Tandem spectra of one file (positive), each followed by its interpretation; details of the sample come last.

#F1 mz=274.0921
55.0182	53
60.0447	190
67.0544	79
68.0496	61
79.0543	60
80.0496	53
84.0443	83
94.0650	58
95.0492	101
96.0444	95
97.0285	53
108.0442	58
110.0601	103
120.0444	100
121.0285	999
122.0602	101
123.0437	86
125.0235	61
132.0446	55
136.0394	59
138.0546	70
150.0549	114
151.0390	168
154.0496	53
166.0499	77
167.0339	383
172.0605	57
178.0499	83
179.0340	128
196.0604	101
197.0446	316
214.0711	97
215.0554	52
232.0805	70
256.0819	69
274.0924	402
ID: The ion is C11H16NO7+. Confidence 1.00. Elutes at 5.7 min.
Peak formulas, by exact mass: 55.0182 = C3H3O+ | 60.0447 = C2H6NO+ | 67.0544 = C5H7+ | 68.0496 = C4H6N+ | 79.0543 = C6H7+ | 80.0496 = C5H6N+ | 84.0443 = C4H6NO+ | 94.0650 = C6H8N+ | 95.0492 = C6H7O+ | 96.0444 = C5H6NO+ | 97.0285 = C5H5O2+ | 108.0442 = C6H6NO+ | 110.0601 = C6H8NO+ | 120.0444 = C7H6NO+ | 121.0285 = C7H5O2+ | 122.0602 = C7H8NO+ | 123.0437 = C7H7O2+ | 125.0235 = C6H5O3+ | 132.0446 = C8H6NO+ | 136.0394 = C7H6NO2+ | 138.0546 = C7H8NO2+ | 150.0549 = C8H8NO2+ | 151.0390 = C8H7O3+ | 154.0496 = C7H8NO3+ | 166.0499 = C8H8NO3+ | 167.0339 = C8H7O4+ | 172.0605 = C7H10NO4+ | 178.0499 = C9H8NO3+ | 179.0340 = C9H7O4+ | 196.0604 = C9H10NO4+ | 197.0446 = C9H9O5+ | 214.0711 = C9H12NO5+ | 215.0554 = C9H11O6+ | 256.0819 = C11H14NO6+ | 274.0924 = C11H16NO7+ (precursor)

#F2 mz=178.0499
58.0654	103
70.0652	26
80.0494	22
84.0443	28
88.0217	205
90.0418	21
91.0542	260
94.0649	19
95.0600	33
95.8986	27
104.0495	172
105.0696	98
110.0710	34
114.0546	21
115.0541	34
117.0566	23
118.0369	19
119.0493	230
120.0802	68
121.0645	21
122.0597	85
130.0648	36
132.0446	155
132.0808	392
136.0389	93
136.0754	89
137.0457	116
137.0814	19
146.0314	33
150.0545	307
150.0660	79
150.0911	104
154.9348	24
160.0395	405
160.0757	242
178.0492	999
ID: The ion is C9H8NO3+. Confidence 0.97. Elutes at 5.8 min.
Peak formulas, by exact mass: 80.0494 = C5H6N+ | 91.0542 = C7H7+ | 94.0649 = C6H8N+ | 104.0495 = C7H6N+ | 119.0493 = C8H7O+ | 122.0597 = C7H8NO+ | 132.0446 = C8H6NO+ | 136.0389 = C7H6NO2+ | 150.0545 = C8H8NO2+ | 160.0395 = C9H6NO2+ | 178.0492 = C9H8NO3+ (precursor)

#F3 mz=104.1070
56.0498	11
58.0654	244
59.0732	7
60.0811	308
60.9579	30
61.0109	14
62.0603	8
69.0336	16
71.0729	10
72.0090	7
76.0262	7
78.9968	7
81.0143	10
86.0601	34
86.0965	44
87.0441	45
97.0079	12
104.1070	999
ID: The ion is C5H14NO+. Class: Organonitrogen compounds. Confidence 0.98. Elutes at 6.7 min.
Peak formulas, by exact mass: 58.0654 = C3H8N+ | 60.0811 = C3H10N+ | 86.0965 = C5H12N+ | 104.1070 = C5H14NO+ (precursor)

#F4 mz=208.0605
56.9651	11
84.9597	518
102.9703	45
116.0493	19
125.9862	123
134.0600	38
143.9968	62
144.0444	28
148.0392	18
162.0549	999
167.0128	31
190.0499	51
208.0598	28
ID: Likely formula C10H9NO4 ([M+H]+, ion C10H10NO4+). Class: Indoles and derivatives. Confidence 0.95. Elutes at 6.0 min.
Structure candidates for C10H9NO4 [M+H]+, most likely first: 2-(6-hydroxy-2-oxo-1,3-dihydroindol-3-yl)acetic acid, O=C(O)CC1C(=O)Nc2cc(O)ccc21 9% | 2-(7-hydroxy-2-oxo-1,3-dihydroindol-3-yl)acetic acid, O=C(O)CC1C(=O)Nc2c(O)cccc21 6% | 2-(5-hydroxy-2-oxo-1,3-dihydroindol-3-yl)acetic acid, O=C(O)CC1C(=O)Nc2ccc(O)cc21 (in silico) 4% | 2-(5,6-dihydroxy-1H-indol-3-yl)acetic acid, O=C(O)Cc1c[nH]c2cc(O)c(O)cc12 3% | not listed 78%
Peak formulas, by exact mass: 162.0549 = C9H8NO2+ | 190.0499 = C10H8NO3+ | 208.0598 = C10H10NO4+ (precursor)

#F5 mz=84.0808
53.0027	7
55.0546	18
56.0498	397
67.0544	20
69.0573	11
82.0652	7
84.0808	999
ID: The ion is C5H10N+. Confidence 1.00. Elutes at 6.5 min.
Structure candidates, most likely first: Prolinol, OCC1CCCN1 as [M+H-H2O]+ 19% | piperidin-3-ol, OC1CCCNC1 as [M+H-H2O]+ 10% | Tetrahydropyridine, C1=CNCCC1 as [M+H]+ 5% | not listed 66%
Peak formulas, by exact mass: 55.0546 = C4H7+ | 56.0498 = C3H6N+ | 67.0544 = C5H7+ | 84.0808 = C5H10N+ (precursor)

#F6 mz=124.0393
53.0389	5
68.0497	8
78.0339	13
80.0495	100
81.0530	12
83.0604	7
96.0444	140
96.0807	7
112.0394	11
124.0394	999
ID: nicotinic acid, C6H5NO2, [M+H]+, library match (level 2). SMILES OC(=O)c1cccnc1 Ambiguous: Isonicotinic acid (O=C(O)c1ccncc1) fits too. Class: Pyridines and derivatives. Elutes at 6.1 min.
Peak formulas, by exact mass: 53.0389 = C4H5+ | 68.0497 = C4H6N+ | 78.0339 = C5H4N+ | 80.0495 = C5H6N+ | 96.0444 = C5H6NO+ | 124.0394 = C6H6NO2+ (precursor)

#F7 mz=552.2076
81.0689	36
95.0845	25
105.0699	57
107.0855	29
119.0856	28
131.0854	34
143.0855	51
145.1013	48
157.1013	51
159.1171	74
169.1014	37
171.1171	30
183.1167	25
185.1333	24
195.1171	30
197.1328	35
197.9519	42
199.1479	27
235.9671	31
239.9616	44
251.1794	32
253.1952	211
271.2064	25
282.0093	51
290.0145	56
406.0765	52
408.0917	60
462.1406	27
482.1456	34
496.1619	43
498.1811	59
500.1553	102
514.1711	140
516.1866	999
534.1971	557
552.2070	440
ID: The ion is best explained as C26H34NO12+. Elutes at 5.9 min.
Peak formulas, by exact mass: 105.0699 = C8H9+ | 143.0855 = C11H11+ | 145.1013 = C11H13+ | 157.1013 = C12H13+ | 159.1171 = C12H15+ | 197.9519 = C2NO10+ | 239.9616 = C4H2NO11+ | 253.1952 = C19H25+ | 282.0093 = C7H8NO11+ | 290.0145 = C9H8NO10+ | 406.0765 = C18H16NO10+ | 408.0917 = C18H18NO10+ | 500.1553 = C25H26NO10+ | 516.1866 = C26H30NO10+ | 534.1971 = C26H32NO11+ | 552.2070 = C26H34NO12+ (precursor)

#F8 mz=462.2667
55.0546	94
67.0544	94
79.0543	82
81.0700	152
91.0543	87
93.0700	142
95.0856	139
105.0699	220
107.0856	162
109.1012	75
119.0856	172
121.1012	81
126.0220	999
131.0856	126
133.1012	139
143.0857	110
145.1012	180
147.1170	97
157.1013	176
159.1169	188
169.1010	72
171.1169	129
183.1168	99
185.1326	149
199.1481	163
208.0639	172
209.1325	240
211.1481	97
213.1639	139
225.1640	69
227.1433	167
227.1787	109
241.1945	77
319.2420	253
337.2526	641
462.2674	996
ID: Level 3: related to the [M+H-2H2O]+ ion of Taurocholic acid, CC(CCC(=O)NCCS(=O)(=O)O)C1CCC2C3C(O)CC4CC(O)CCC4(C)C3CC(O)C12C, with -H2O (-18.0106 Da). Ion formula C26H40NO4S+. The scaffold is a hypothesis. Elutes at 6.0 min.
Peak formulas, by exact mass: 55.0546 = C4H7+ | 67.0544 = C5H7+ | 79.0543 = C6H7+ | 81.0700 = C6H9+ | 91.0543 = C7H7+ | 93.0700 = C7H9+ | 95.0856 = C7H11+ | 105.0699 = C8H9+ | 107.0856 = C8H11+ | 109.1012 = C8H13+ | 119.0856 = C9H11+ | 121.1012 = C9H13+ | 126.0220 = C2H8NO3S+ | 131.0856 = C10H11+ | 133.1012 = C10H13+ | 143.0857 = C11H11+ | 145.1012 = C11H13+ | 147.1170 = C11H15+ | 157.1013 = C12H13+ | 159.1169 = C12H15+ | 169.1010 = C13H13+ | 171.1169 = C13H15+ | 183.1168 = C14H15+ | 185.1326 = C14H17+ | 199.1481 = C15H19+ | 208.0639 = C7H14NO4S+ | 209.1325 = C16H17+ | 211.1481 = C16H19+ | 213.1639 = C16H21+ | 225.1640 = C17H21+ | 227.1787 = C17H23+ | 241.1945 = C18H25+ | 319.2420 = C24H31+ | 337.2526 = C24H33O+ | 462.2674 = C26H40NO4S+ (precursor)

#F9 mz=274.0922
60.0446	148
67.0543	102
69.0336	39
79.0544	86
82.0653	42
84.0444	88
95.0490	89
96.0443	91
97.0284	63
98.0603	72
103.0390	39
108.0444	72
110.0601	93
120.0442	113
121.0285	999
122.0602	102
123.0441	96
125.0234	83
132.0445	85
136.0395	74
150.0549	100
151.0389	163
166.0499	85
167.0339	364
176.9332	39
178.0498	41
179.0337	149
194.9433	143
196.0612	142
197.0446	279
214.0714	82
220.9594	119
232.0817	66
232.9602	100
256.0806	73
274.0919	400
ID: The ion is C11H16NO7+. Confidence 1.00. Elutes at 6.6 min.
Peak formulas, by exact mass: 60.0446 = C2H6NO+ | 67.0543 = C5H7+ | 79.0544 = C6H7+ | 82.0653 = C5H8N+ | 84.0444 = C4H6NO+ | 95.0490 = C6H7O+ | 96.0443 = C5H6NO+ | 97.0284 = C5H5O2+ | 98.0603 = C5H8NO+ | 108.0444 = C6H6NO+ | 110.0601 = C6H8NO+ | 120.0442 = C7H6NO+ | 121.0285 = C7H5O2+ | 122.0602 = C7H8NO+ | 123.0441 = C7H7O2+ | 125.0234 = C6H5O3+ | 132.0445 = C8H6NO+ | 136.0395 = C7H6NO2+ | 150.0549 = C8H8NO2+ | 151.0389 = C8H7O3+ | 166.0499 = C8H8NO3+ | 167.0339 = C8H7O4+ | 178.0498 = C9H8NO3+ | 179.0337 = C9H7O4+ | 196.0612 = C9H10NO4+ | 197.0446 = C9H9O5+ | 214.0714 = C9H12NO5+ | 232.0817 = C9H14NO6+ | 274.0919 = C11H16NO7+ (precursor)

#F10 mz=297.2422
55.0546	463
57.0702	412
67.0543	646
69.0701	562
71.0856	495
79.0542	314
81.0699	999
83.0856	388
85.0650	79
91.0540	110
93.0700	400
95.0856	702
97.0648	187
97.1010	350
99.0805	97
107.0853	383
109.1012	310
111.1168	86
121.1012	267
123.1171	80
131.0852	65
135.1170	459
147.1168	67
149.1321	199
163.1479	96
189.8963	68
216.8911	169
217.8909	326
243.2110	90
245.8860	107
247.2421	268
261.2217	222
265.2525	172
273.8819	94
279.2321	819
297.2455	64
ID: The ion is C18H33O3+. Confidence 1.00. Elutes at 6.5 min.
Peak formulas, by exact mass: 55.0546 = C4H7+ | 57.0702 = C4H9+ | 67.0543 = C5H7+ | 69.0701 = C5H9+ | 71.0856 = C5H11+ | 79.0542 = C6H7+ | 81.0699 = C6H9+ | 83.0856 = C6H11+ | 85.0650 = C5H9O+ | 91.0540 = C7H7+ | 93.0700 = C7H9+ | 95.0856 = C7H11+ | 97.0648 = C6H9O+ | 97.1010 = C7H13+ | 99.0805 = C6H11O+ | 107.0853 = C8H11+ | 109.1012 = C8H13+ | 111.1168 = C8H15+ | 121.1012 = C9H13+ | 123.1171 = C9H15+ | 131.0852 = C10H11+ | 135.1170 = C10H15+ | 147.1168 = C11H15+ | 149.1321 = C11H17+ | 163.1479 = C12H19+ | 243.2110 = C18H27+ | 261.2217 = C18H29O+ | 279.2321 = C18H31O2+ | 297.2455 = C18H33O3+ (precursor)

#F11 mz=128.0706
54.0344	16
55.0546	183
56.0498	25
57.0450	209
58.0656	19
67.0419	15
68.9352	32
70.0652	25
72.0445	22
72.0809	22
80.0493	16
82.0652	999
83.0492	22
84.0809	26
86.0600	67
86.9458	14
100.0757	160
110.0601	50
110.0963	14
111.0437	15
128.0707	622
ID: The ion is C6H10NO2+. Confidence 1.00. Elutes at 6.5 min.
Peak formulas, by exact mass: 55.0546 = C4H7+ | 82.0652 = C5H8N+ | 86.0600 = C4H8NO+ | 100.0757 = C5H10NO+ | 110.0601 = C6H8NO+ | 128.0707 = C6H10NO2+ (precursor)

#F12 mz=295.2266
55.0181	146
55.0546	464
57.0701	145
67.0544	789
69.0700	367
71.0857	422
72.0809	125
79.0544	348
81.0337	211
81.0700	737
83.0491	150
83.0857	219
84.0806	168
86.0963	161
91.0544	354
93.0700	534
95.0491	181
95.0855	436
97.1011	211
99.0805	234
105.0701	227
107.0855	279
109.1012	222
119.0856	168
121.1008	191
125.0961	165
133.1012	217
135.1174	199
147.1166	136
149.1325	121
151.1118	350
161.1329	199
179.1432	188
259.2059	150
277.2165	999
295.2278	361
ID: C18H30O3, seen as [M+H]+: FA 18:3;O. Only the carbons, unsaturation and extra oxygens of the chain are known. Belongs to fatty acid. Elutes at 5.7 min.
Peak formulas, by exact mass: 55.0546 = C4H7+ | 57.0701 = C4H9+ | 67.0544 = C5H7+ | 69.0700 = C5H9+ | 71.0857 = C5H11+ | 79.0544 = C6H7+ | 81.0337 = C5H5O+ | 81.0700 = C6H9+ | 83.0491 = C5H7O+ | 83.0857 = C6H11+ | 91.0544 = C7H7+ | 93.0700 = C7H9+ | 95.0491 = C6H7O+ | 95.0855 = C7H11+ | 97.1011 = C7H13+ | 99.0805 = C6H11O+ | 105.0701 = C8H9+ | 107.0855 = C8H11+ | 109.1012 = C8H13+ | 119.0856 = C9H11+ | 121.1008 = C9H13+ | 125.0961 = C8H13O+ | 133.1012 = C10H13+ | 135.1174 = C10H15+ | 147.1166 = C11H15+ | 149.1325 = C11H17+ | 151.1118 = C10H15O+ | 161.1329 = C12H17+ | 179.1432 = C12H19O+ | 277.2165 = C18H29O2+ | 295.2278 = C18H31O3+ (precursor)

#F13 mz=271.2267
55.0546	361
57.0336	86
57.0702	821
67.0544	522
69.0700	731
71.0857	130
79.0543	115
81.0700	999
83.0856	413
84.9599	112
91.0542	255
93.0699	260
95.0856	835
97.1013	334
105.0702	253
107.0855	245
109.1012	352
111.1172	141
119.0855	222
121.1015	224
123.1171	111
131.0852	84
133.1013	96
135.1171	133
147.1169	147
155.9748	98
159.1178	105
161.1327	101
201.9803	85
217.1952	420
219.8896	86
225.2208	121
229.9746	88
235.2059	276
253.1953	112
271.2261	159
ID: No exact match. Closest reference: 8-hydroxy-8-(3-octyloxiran-2-yl)octanoic acid, CCCCCCCCC1OC1C(O)CCCCCCC(=O)O ([M+H]+ 315.2530), shifted by -44.0262 (-C2H4O). That gives C16H30O3 ([M+H]+). Treat the relationship as a lead only. Elutes at 6.7 min.
Peak formulas, by exact mass: 55.0546 = C4H7+ | 57.0702 = C4H9+ | 67.0544 = C5H7+ | 69.0700 = C5H9+ | 71.0857 = C5H11+ | 81.0700 = C6H9+ | 83.0856 = C6H11+ | 93.0699 = C7H9+ | 95.0856 = C7H11+ | 97.1013 = C7H13+ | 105.0702 = C8H9+ | 107.0855 = C8H11+ | 109.1012 = C8H13+ | 111.1172 = C8H15+ | 121.1015 = C9H13+ | 123.1171 = C9H15+ | 133.1013 = C10H13+ | 135.1171 = C10H15+ | 217.1952 = C16H25+ | 235.2059 = C16H27O+ | 271.2261 = C16H31O3+ (precursor)

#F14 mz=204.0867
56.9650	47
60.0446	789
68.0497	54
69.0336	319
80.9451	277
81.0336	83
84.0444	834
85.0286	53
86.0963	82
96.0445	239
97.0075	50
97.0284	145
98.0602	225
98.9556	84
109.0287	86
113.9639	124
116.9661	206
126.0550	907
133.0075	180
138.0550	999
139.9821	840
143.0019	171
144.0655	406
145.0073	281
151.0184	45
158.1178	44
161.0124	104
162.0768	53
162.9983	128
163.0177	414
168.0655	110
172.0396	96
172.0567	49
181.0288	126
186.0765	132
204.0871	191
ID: The ion is C8H14NO5+. Class: Organooxygen compounds. Confidence 1.00. Elutes at 6.4 min.
Peak formulas, by exact mass: 60.0446 = C2H6NO+ | 68.0497 = C4H6N+ | 69.0336 = C4H5O+ | 81.0336 = C5H5O+ | 84.0444 = C4H6NO+ | 85.0286 = C4H5O2+ | 86.0963 = C5H12N+ | 96.0445 = C5H6NO+ | 97.0284 = C5H5O2+ | 98.0602 = C5H8NO+ | 109.0287 = C6H5O2+ | 126.0550 = C6H8NO2+ | 138.0550 = C7H8NO2+ | 144.0655 = C6H10NO3+ | 162.0768 = C6H12NO4+ | 168.0655 = C8H10NO3+ | 186.0765 = C8H12NO4+ | 204.0871 = C8H14NO5+ (precursor)

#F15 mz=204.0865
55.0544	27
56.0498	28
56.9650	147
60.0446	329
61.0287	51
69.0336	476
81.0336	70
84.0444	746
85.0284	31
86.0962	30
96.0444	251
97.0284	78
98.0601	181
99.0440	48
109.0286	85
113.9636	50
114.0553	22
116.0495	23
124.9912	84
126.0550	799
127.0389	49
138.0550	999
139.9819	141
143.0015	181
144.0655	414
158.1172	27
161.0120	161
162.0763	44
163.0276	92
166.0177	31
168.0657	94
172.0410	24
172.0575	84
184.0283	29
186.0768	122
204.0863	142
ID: The ion is C8H14NO5+. Confidence 1.00. Elutes at 6.0 min.
Peak formulas, by exact mass: 60.0446 = C2H6NO+ | 61.0287 = C2H5O2+ | 69.0336 = C4H5O+ | 81.0336 = C5H5O+ | 84.0444 = C4H6NO+ | 96.0444 = C5H6NO+ | 97.0284 = C5H5O2+ | 98.0601 = C5H8NO+ | 99.0440 = C5H7O2+ | 109.0286 = C6H5O2+ | 126.0550 = C6H8NO2+ | 127.0389 = C6H7O3+ | 138.0550 = C7H8NO2+ | 144.0655 = C6H10NO3+ | 162.0763 = C6H12NO4+ | 168.0657 = C8H10NO3+ | 186.0768 = C8H12NO4+ | 204.0863 = C8H14NO5+ (precursor)

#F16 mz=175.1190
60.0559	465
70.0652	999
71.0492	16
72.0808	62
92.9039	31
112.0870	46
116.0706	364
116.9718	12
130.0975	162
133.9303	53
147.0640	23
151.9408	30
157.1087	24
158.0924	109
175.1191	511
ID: [M+H]+ of Arginine (C6H14N4O2); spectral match. NC(=N)NCCCC(N)C(=O)O. Class: Organic acids and derivatives / Carboxylic acids and derivatives. Elutes at 5.8 min.
Peak formulas, by exact mass: 70.0652 = C4H8N+ | 71.0492 = C4H7O+ | 72.0808 = C4H10N+ | 112.0870 = C5H10N3+ | 116.0706 = C5H10NO2+ (piece *CCCC(N)C(=O)O) | 130.0975 = C5H12N3O+ | 158.0924 = C6H12N3O2+ | 175.1191 = C6H15N4O2+ (precursor)

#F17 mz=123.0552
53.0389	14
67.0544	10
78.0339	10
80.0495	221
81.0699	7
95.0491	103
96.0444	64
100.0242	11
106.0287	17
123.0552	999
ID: Formula C6H6N2O, ion [M+H]+. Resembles Nicotinamide (NC(=O)c1cccnc1) but not peak for peak; possibly an isomer. Elutes at 6.5 min.
Peak formulas, by exact mass: 53.0389 = C4H5+ | 78.0339 = C5H4N+ | 80.0495 = C5H6N+ | 96.0444 = C5H6NO+ | 106.0287 = C6H4NO+ | 123.0552 = C6H7N2O+ (precursor)

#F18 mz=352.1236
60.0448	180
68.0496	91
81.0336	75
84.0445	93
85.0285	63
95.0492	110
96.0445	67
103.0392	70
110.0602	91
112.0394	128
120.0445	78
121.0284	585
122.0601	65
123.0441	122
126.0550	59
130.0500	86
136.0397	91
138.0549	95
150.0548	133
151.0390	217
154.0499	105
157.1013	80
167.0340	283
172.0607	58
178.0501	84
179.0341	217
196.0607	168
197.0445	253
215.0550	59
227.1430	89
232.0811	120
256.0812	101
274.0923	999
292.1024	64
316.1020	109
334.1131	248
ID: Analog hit: Aceneuramic acid | CC(=O)NC(C(O)CC(=O)C(=O)O)C(O)C(O)C(O)CO | [M+H]+ | delta +42.0106 | +C2H2O. Likely C13H21NO10, observed as [M+H]+. Likely change: an acetyl group added. The scaffold is a hypothesis. Elutes at 5.9 min.
Peak formulas, by exact mass: 60.0448 = C2H6NO+ | 68.0496 = C4H6N+ | 81.0336 = C5H5O+ | 84.0445 = C4H6NO+ | 85.0285 = C4H5O2+ | 95.0492 = C6H7O+ | 96.0445 = C5H6NO+ | 103.0392 = C4H7O3+ | 110.0602 = C6H8NO+ | 112.0394 = C5H6NO2+ | 120.0445 = C7H6NO+ | 121.0284 = C7H5O2+ | 122.0601 = C7H8NO+ | 123.0441 = C7H7O2+ | 126.0550 = C6H8NO2+ | 130.0500 = C5H8NO3+ | 136.0397 = C7H6NO2+ | 138.0549 = C7H8NO2+ | 150.0548 = C8H8NO2+ | 151.0390 = C8H7O3+ | 154.0499 = C7H8NO3+ | 167.0340 = C8H7O4+ | 172.0607 = C7H10NO4+ | 178.0501 = C9H8NO3+ | 179.0341 = C9H7O4+ | 215.0550 = C9H11O6+ | 232.0811 = C9H14NO6+ | 256.0812 = C11H14NO6+ | 274.0923 = C11H16NO7+ | 292.1024 = C11H18NO8+ | 316.1020 = C13H18NO8+ | 334.1131 = C13H20NO9+

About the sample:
Organism: Mus musculus
Acquired on: Q Exactive
This injection: material: colon contents; time: 89 days post infection; treatment: Trypanosoma cruzi infection; method: reverse phase C8, positive ESI, Q Exactive Plus, ddMS2
Project: Mice GIMap Large-Intestine Positive
